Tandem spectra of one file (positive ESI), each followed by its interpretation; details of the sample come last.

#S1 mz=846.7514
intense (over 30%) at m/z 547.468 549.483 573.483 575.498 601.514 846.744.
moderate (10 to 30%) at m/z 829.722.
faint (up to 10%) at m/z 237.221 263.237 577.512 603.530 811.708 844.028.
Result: triacylglycerol; TG 50:3; C53H96O6; [M+NH4]+. It comes off at 10.2 min.

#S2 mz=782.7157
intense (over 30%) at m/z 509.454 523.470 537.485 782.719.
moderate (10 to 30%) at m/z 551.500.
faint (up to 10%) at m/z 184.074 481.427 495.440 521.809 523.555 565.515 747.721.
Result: triacylglycerol; TG 45:0; C48H92O6; [M+NH4]+. It comes off at 10.3 min.

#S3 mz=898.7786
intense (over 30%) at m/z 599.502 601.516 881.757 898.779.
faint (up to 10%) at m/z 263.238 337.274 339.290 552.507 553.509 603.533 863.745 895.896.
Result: [M+NH4]+ of TG 54:5, C57H100O6 (rule-based lipid annotation). It comes off at 10.3 min.

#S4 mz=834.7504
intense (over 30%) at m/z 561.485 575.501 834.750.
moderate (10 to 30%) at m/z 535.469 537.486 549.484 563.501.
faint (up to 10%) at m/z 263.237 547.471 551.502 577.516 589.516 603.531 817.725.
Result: Level 3: TG 49:2 | C52H96O6 | [M+NH4]+. Only the total of carbons and double bonds is known. It comes off at 10.3 min.

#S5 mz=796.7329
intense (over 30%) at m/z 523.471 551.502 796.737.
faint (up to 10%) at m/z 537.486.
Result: Lipid: TG 46:0 (C49H94O6, [M+NH4]+). It comes off at 10.4 min.

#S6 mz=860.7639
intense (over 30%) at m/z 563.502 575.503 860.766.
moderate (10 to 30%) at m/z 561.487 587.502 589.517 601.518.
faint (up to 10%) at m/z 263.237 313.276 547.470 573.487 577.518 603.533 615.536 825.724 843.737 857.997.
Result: [M+NH4]+ of TG 51:3, C54H98O6 (rule-based lipid annotation). It comes off at 10.4 min.

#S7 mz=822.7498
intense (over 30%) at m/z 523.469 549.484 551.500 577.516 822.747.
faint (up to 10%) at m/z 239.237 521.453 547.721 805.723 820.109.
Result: Lipid: TG 48:1 (C51H96O6, [M+NH4]+). It comes off at 10.4 min.

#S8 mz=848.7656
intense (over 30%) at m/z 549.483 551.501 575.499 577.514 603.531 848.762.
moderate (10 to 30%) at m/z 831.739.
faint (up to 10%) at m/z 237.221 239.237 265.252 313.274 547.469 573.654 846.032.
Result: [M+NH4]+ of TG 50:2, C53H98O6 (rule-based lipid annotation). It comes off at 10.4 min.

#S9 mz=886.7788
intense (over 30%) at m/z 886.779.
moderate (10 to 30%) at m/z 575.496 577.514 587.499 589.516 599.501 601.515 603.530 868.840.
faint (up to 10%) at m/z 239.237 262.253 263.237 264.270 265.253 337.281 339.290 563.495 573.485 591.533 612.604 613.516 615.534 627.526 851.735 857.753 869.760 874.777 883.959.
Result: [M+NH4]+ of TG 53:4, C56H100O6 (rule-based lipid annotation). Sum composition; the individual chains are not resolved. It comes off at 10.4 min.

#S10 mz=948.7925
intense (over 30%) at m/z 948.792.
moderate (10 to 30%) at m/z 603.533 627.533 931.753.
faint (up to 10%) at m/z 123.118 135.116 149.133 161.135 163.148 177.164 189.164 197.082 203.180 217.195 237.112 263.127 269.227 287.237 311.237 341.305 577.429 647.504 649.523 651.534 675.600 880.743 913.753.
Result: Lipid: TG 58:8 (C61H102O6, [M+NH4]+). It comes off at 10.5 min.

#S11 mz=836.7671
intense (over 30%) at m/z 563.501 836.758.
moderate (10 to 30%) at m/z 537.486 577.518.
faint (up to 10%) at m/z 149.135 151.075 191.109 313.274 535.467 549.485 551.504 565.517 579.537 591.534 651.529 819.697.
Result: triacylglycerol; TG 49:1; C52H98O6; [M+NH4]+. It comes off at 10.6 min.

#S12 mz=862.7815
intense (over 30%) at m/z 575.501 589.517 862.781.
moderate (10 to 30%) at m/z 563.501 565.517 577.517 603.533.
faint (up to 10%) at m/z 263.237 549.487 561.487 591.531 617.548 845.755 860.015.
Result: Lipid: TG 51:2 (C54H100O6, [M+NH4]+). It comes off at 10.6 min.

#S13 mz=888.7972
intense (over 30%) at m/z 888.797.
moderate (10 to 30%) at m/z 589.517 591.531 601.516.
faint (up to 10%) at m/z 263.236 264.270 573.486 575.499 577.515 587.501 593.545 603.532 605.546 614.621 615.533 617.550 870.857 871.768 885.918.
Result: Lipid: TG 53:3 (C56H102O6, [M+NH4]+). Only the total of carbons and double bonds is known. It comes off at 10.6 min.

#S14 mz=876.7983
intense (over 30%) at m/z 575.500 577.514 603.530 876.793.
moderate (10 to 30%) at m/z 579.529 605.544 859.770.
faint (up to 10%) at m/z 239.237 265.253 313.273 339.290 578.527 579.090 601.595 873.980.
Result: Level 3: TG 52:2 | C55H102O6 | [M+NH4]+. It comes off at 10.7 min.

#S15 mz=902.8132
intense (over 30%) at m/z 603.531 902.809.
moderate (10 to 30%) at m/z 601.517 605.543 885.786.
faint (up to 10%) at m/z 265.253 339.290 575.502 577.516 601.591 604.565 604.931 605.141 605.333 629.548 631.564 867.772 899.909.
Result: Level 3: TG 54:3 | C57H104O6 | [M+NH4]+. It comes off at 10.7 min.

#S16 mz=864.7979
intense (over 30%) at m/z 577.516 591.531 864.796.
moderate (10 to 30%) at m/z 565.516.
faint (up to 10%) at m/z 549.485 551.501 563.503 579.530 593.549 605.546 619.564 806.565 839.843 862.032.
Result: triacylglycerol; TG 51:1; C54H102O6; [M+NH4]+. Only the total of carbons and double bonds is known. It comes off at 10.8 min.

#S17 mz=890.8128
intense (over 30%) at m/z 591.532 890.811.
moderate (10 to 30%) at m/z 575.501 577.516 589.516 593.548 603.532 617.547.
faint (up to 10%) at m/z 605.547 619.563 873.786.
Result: Level 3: TG 53:2 | C56H104O6 | [M+NH4]+. It comes off at 10.8 min.

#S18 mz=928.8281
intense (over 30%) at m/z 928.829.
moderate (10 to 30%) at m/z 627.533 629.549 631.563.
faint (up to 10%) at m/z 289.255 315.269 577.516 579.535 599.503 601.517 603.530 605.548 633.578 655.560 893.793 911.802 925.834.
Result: Lipid: TG 56:4 (C59H106O6, [M+NH4]+). It comes off at 10.8 min.

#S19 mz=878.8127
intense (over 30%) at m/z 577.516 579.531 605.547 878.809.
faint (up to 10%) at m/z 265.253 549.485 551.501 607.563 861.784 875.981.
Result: [M+NH4]+ of TG 52:1, C55H104O6 (rule-based lipid annotation). It comes off at 10.9 min.

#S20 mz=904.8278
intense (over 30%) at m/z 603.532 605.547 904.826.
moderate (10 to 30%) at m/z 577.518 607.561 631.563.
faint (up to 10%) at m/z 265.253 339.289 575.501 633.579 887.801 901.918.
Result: [M+NH4]+ of TG 54:2, C57H106O6 (rule-based lipid annotation). It comes off at 10.9 min.

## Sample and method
Source: Mus musculus
Sample metadata: genotype: db/m control; method: positive ion mode; material: Kidney; health: control
Title: Metabolomics Workbench ST000667 - GNPS - Diabetic Microvascular Plasma/Tissue Comparison
